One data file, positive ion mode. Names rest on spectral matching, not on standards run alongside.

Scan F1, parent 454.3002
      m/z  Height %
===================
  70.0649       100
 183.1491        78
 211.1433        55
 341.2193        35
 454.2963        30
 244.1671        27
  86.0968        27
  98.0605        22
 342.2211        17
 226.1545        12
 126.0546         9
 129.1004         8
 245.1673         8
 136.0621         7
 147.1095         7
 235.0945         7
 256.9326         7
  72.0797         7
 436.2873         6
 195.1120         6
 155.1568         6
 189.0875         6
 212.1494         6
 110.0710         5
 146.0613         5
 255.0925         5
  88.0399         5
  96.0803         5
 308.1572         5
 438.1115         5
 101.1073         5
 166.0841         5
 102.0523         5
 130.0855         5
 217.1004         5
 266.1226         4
C22H40N5O5+; most likely C22H39N5O5 as [M+H]+. No structure assigned. Likely class: Polypeptides. Retention 4.6 min.
Candidates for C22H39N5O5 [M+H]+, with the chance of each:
  CCC(C)C(N)C(=O)N1CCCC1C(=O)N1CCCC1C(=O)NC(CCCCN)C(=O)O (in silico) 0.20
  other 0.80
Annotated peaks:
  m/z 70.0649 C4H8N+
  m/z 86.0968 C5H12N+
  m/z 88.0399 C3H6NO2+
  m/z 96.0803 C6H10N+
  m/z 98.0605 C5H8NO+
  m/z 101.1073 C5H13N2+
  m/z 110.0710 C5H8N3+
  m/z 126.0546 C6H8NO2+
  m/z 130.0855 C6H12NO2+
  m/z 136.0621 C5H6N5+
  m/z 183.1491 C10H19N2O+
  m/z 189.0875 C7H13N2O4+
  m/z 195.1120 C10H15N2O2+
  m/z 211.1433 C11H19N2O2+
  m/z 217.1004 C17H13+
  m/z 226.1545 C11H20N3O2+

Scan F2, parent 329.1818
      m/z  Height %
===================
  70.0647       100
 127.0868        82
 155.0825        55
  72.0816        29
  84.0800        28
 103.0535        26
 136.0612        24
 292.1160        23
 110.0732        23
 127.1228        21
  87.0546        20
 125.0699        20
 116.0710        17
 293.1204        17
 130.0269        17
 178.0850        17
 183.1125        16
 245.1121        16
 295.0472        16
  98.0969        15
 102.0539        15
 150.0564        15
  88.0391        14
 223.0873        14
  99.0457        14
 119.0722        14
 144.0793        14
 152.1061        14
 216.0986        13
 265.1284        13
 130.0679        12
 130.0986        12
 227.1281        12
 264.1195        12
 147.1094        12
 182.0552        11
The ion is C14H25N4O5+. Another ion of the same compound would help confirm this. Retention 4.6 min.
Annotated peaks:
  m/z 70.0647 C4H8N+
  m/z 72.0816 C4H10N+
  m/z 84.0800 C5H10N+
  m/z 87.0546 C3H7N2O+
  m/z 88.0391 C3H6NO2+
  m/z 98.0969 C6H12N+
  m/z 103.0535 C8H7+
  m/z 116.0710 C5H10NO2+
  m/z 119.0722 C8H9N+•
  m/z 127.0868 C6H11N2O+
  m/z 127.1228 C7H15N2+
  m/z 136.0612 C4H10NO4+
  m/z 152.1061 C9H14NO+
  m/z 178.0850 C8H10N4O+•
  m/z 182.0552 C7H8N3O3+
  m/z 183.1125 C9H15N2O2+
  m/z 216.0986 C8H14N3O4+
  m/z 245.1121 C10H17N2O5+

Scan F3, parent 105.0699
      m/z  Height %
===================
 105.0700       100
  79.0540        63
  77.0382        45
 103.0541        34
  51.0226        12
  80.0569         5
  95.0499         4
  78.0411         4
The ion is C8H9+. Retention 4.7 min.
Annotated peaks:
  m/z 51.0226 C4H3+
  m/z 77.0382 C6H5+
  m/z 79.0540 C6H7+
  m/z 105.0700 C8H9+ (precursor)

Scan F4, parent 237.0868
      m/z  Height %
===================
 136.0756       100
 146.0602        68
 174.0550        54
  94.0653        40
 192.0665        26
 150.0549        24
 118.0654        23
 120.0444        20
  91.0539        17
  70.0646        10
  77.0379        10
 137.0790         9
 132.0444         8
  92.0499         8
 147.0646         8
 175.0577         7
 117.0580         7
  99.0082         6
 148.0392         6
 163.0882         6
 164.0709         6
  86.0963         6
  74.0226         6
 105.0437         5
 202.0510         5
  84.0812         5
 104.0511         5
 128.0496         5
[M+H]+ of C11H12N2O4. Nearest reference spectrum Formylkynurenine, NC(CC(=O)c1ccccc1NC=O)C(=O)O; the fit is partial, so an isomer is as likely. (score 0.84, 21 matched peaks). Retention 4.8 min.
Annotated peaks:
  m/z 70.0646 C4H8N+
  m/z 84.0812 C5H10N+
  m/z 91.0539 C7H7+
  m/z 94.0653 C6H8N+
  m/z 99.0082 C4H3O3+
  m/z 118.0654 C8H8N+
  m/z 120.0444 C7H6NO+
  m/z 132.0444 C8H6NO+
  m/z 136.0756 C8H10NO+
  m/z 146.0602 C9H8NO+
  m/z 148.0392 C8H6NO2+
  m/z 150.0549 C8H8NO2+
  m/z 164.0709 C9H10NO2+
  m/z 174.0550 C10H8NO2+
  m/z 192.0665 C10H10NO3+

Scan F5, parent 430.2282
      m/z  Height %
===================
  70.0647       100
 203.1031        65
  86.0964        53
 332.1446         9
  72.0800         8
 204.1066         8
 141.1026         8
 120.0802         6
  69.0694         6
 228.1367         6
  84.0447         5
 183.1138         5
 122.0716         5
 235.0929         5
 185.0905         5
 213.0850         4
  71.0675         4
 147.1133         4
C18H32N5O7+; most likely C18H31N5O7 as [M+H]+. No structure assigned. Likely class: Polypeptides. Retention 4.8 min.
Candidates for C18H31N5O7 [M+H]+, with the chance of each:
  CCC(C)C(N)C(=O)NC(CC(N)=O)C(=O)N1CCCC1C(=O)NC(CO)C(=O)O (in silico) 0.14
  other 0.86
Annotated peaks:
  m/z 69.0694 C5H9+
  m/z 70.0647 C4H8N+
  m/z 72.0800 C4H10N+
  m/z 84.0447 C4H6NO+
  m/z 86.0964 C5H12N+
  m/z 120.0802 C8H10N+
  m/z 122.0716 C6H8N3+
  m/z 141.1026 C7H13N2O+
  m/z 147.1133 C6H15N2O2+
  m/z 203.1031 C8H15N2O4+
  m/z 235.0929 C8H15N2O6+
  m/z 332.1446 C13H22N3O7+

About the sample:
Organism or sample type: Pseudomonas aeruginosa
Instrument: timsTOF Pro
Method: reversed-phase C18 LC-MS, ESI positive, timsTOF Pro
Time: grown to OD600 about 2
Strain: isolate CH4681
Extract: methanol
Material: bacterial cell pellet
Medium: LB medium
Data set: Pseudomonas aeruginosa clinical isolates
